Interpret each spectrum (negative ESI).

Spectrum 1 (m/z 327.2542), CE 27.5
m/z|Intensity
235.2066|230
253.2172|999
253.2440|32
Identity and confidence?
Composition C19H35O4-; not identified further. Confidence 1.00.
Fragment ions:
- 235.2066 C16H27O-
- 253.2172 C16H29O2-

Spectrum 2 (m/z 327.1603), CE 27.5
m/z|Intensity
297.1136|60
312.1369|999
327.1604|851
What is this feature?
Composition C20H23O4-; not identified further. Confidence 1.00.
Fragment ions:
- 297.1136 C18H17O4-
- 312.1369 C19H20O4-•
- 327.1604 C20H23O4- precursor

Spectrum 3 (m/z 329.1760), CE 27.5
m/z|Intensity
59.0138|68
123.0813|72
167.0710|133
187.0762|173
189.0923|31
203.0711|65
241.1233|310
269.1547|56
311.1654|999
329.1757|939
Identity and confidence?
Likely formula C20H26O4 ([M-H]-, ion C20H25O4-). Confidence 0.97.
Candidates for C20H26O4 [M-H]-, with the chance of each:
- CC(=O)C1CCC2C3CCC4=CC(=O)CC(O)(O)C4=C3CCC12C, p=0.10
- CC(=O)C1CCC2C3CCC4=CC(=O)C(O)(O)CC4=C3CCC12C, p=0.04
- CC(=O)C1(O)CCC2C3CCC4=CC(=O)CC(O)C4=C3CCC21C, p=0.03
- something else, p=0.83
Fragment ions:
- 59.0138 C2H3O2-
- 123.0813 C8H11O-
- 167.0710 C9H11O3-
- 187.0762 C12H11O2-
- 203.0711 C12H11O3-
- 241.1233 C16H17O2-
- 269.1547 C18H21O2-
- 311.1654 C20H23O3-
- 329.1757 C20H25O4- precursor

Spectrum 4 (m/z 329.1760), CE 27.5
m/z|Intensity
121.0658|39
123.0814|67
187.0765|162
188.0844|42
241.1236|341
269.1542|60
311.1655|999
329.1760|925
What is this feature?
Likely formula C20H26O4 ([M-H]-, ion C20H25O4-). Confidence 0.98.
Candidates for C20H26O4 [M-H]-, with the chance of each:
- CC(=O)C1CCC2C3CCC4=CC(=O)CC(O)(O)C4=C3CCC12C, p=0.10
- CC(=O)C1CCC2C3CCC4=CC(=O)C(O)(O)CC4=C3CCC12C, p=0.04
- CC(=O)C1(O)CCC2C3CCC4=CC(=O)CC(O)C4=C3CCC21C, p=0.03
- something else, p=0.83
Fragment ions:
- 123.0814 C8H11O-
- 187.0765 C12H11O2-
- 241.1236 C16H17O2-
- 269.1542 C18H21O2-
- 311.1655 C20H23O3-
- 329.1760 C20H25O4- precursor

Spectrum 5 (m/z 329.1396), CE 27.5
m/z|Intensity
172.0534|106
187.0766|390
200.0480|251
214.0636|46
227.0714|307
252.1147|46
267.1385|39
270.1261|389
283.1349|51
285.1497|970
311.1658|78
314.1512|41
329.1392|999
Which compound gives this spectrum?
Composition C19H21O5-; not identified further. Confidence 1.00.
Fragment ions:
- 172.0534 C11H8O2-•
- 187.0766 C12H11O2-
- 200.0480 C12H8O3-•
- 227.0714 C14H11O3-
- 267.1385 C18H19O2-
- 270.1261 C17H18O3-•
- 283.1349 C18H19O3-
- 285.1497 C18H21O3-
- 329.1392 C19H21O5- precursor

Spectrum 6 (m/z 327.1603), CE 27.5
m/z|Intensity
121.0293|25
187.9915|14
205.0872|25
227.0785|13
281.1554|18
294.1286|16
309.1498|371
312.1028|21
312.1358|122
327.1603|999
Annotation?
Composition C20H23O4-; not identified further. Confidence 1.00.
Fragment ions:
- 121.0293 C7H5O2-
- 205.0872 C12H13O3-
- 281.1554 C19H21O2-
- 309.1498 C20H21O3-
- 327.1603 C20H23O4- precursor

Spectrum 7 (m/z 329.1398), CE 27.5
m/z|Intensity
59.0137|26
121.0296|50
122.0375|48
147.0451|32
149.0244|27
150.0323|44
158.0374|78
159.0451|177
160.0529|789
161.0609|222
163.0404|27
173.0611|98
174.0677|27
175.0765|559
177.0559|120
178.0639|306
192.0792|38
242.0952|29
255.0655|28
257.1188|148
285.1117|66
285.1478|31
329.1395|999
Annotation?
Composition C19H21O5-; not identified further. Confidence 1.00.
Fragment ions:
- 121.0296 C7H5O2-
- 147.0451 C9H7O2-
- 159.0451 C10H7O2-
- 160.0529 C10H8O2-•
- 161.0609 C10H9O2-
- 173.0611 C11H9O2-
- 175.0765 C11H11O2-
- 177.0559 C10H9O3-
- 178.0639 C10H10O3-•
- 257.1188 C16H17O3-
- 329.1395 C19H21O5- precursor

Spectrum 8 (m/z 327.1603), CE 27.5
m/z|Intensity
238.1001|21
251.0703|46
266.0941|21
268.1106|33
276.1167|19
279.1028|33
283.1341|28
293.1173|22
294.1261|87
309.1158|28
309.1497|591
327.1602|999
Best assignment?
Composition C20H23O4-; not identified further. Confidence 1.00.
Fragment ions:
- 279.1028 C18H15O3-
- 283.1341 C18H19O3-
- 294.1261 C19H18O3-•
- 309.1497 C20H21O3-
- 327.1602 C20H23O4- precursor

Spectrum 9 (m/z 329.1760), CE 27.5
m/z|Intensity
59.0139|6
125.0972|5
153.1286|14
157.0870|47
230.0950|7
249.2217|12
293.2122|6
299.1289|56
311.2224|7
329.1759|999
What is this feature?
Likely formula C20H26O4 ([M-H]-, ion C20H25O4-). Confidence 0.99.
Candidates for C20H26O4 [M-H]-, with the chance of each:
- 14-deoxycoleon U, CC(C)c1cc2c(c(O)c1O)C1(C)CCCC(C)(C)C1=C(O)C2=O, p=0.16
- CC(C)C1=C(O)C2=C(C(=O)C1=O)C1(C)CCC(=O)C(C)(C)C1CC2, p=0.06
- something else, p=0.78
Fragment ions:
- 59.0139 C2H3O2-
- 125.0972 C8H13O-
- 153.1286 C10H17O-
- 157.0870 C8H13O3-
- 230.0950 C14H14O3-•
- 299.1289 C18H19O4-
- 329.1759 C20H25O4- precursor

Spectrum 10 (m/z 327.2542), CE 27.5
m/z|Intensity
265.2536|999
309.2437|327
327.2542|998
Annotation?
Likely formula C19H36O4 ([M-H]-, ion C19H35O4-). Likely class: Fatty Acyls. Confidence 0.99.
Candidates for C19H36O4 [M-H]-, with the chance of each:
- Nonadecandioic acid, O=C(O)CCCCCCCCCCCCCCCCCC(=O)O, p=0.45
- 4-propan-2-ylhexadecanedioic acid, CC(C)C(CCCCCCCCCCCC(=O)O)CCC(=O)O, p=0.04
- something else, p=0.51
Fragment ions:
- 265.2536 C18H33O-
- 309.2437 C19H33O3-
- 327.2542 C19H35O4- precursor

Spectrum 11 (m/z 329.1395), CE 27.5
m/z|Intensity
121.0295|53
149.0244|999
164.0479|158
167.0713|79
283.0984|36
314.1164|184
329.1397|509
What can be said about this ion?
Composition C19H21O5-; not identified further. Confidence 1.00.
Fragment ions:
- 121.0295 C7H5O2-
- 149.0244 C8H5O3-
- 164.0479 C9H8O3-•
- 167.0713 C9H11O3-
- 314.1164 C18H18O5-•
- 329.1397 C19H21O5- precursor

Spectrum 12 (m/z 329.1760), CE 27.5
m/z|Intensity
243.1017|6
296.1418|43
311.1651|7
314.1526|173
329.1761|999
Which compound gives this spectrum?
Likely formula C20H26O4 ([M-H]-, ion C20H25O4-). Confidence 0.98.
Candidates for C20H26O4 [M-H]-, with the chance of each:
- dihydroguaiaretic acid, COc1cc(CC(C)C(C)Cc2ccc(O)c(OC)c2)ccc1O, p=0.35
- something else, p=0.65
Fragment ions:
- 296.1418 C19H20O3-•
- 311.1651 C20H23O3-
- 314.1526 C19H22O4-•
- 329.1761 C20H25O4- precursor

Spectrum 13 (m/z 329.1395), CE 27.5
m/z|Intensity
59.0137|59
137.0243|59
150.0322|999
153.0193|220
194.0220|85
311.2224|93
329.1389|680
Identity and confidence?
Composition C19H21O5-; not identified further. Confidence 0.98.
Fragment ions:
- 59.0137 C2H3O2-
- 137.0243 C7H5O3-
- 150.0322 C8H6O3-•
- 153.0193 C7H5O4-
- 329.1389 C19H21O5- precursor

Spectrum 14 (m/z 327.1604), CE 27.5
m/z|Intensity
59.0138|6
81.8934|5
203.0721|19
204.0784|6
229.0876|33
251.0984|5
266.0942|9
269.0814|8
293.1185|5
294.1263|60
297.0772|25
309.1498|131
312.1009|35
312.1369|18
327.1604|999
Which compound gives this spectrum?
Composition C20H23O4-; not identified further. Confidence 1.00.
Fragment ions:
- 59.0138 C2H3O2-
- 203.0721 C12H11O3-
- 229.0876 C14H13O3-
- 269.0814 C16H13O4-
- 294.1263 C19H18O3-•
- 309.1498 C20H21O3-
- 312.1369 C19H20O4-•
- 327.1604 C20H23O4- precursor

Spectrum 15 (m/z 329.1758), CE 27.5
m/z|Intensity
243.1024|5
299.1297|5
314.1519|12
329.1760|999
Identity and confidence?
Likely formula C20H26O4 ([M-H]-, ion C20H25O4-). Confidence 0.98.
Fragment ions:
- 243.1024 C15H15O3-
- 299.1297 C18H19O4-
- 314.1519 C19H22O4-•
- 329.1760 C20H25O4- precursor

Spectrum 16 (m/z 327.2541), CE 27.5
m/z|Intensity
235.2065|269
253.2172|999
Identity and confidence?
Composition C19H35O4-; not identified further. Confidence 1.00.
Fragment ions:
- 235.2065 C16H27O-
- 253.2172 C16H29O2-

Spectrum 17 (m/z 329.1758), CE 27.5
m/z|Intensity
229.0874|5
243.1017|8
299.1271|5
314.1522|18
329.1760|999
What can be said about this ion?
Likely formula C20H26O4 ([M-H]-, ion C20H25O4-). Confidence 0.99.
Fragment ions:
- 229.0874 C14H13O3-
- 314.1522 C19H22O4-•
- 329.1760 C20H25O4- precursor

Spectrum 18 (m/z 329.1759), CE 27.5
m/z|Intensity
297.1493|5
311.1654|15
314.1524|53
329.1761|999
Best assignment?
Likely formula C20H26O4 ([M-H]-, ion C20H25O4-). Confidence 0.93.
Candidates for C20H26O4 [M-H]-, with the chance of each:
- C=CCC1=C(O)C2=C(C(=O)C1=O)C1(C)CCCC(C)(C)C1CC2O, p=0.09
- CC(C)C1=CC2=CC(=O)C3C(C)(C)CC(O)CC3(C)C2=C(O)C1=O, p=0.04
- something else, p=0.87
Fragment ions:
- 297.1493 C19H21O3-
- 311.1654 C20H23O3-
- 314.1524 C19H22O4-•
- 329.1761 C20H25O4- precursor

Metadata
Organism listed for the study: Taxus wallichiana var. chinensis
Mass spectrometer: Q Exactive
Title: Reference metabolome of Taxus wallichiana var. chinensis, several tissues, redundant spectra removed
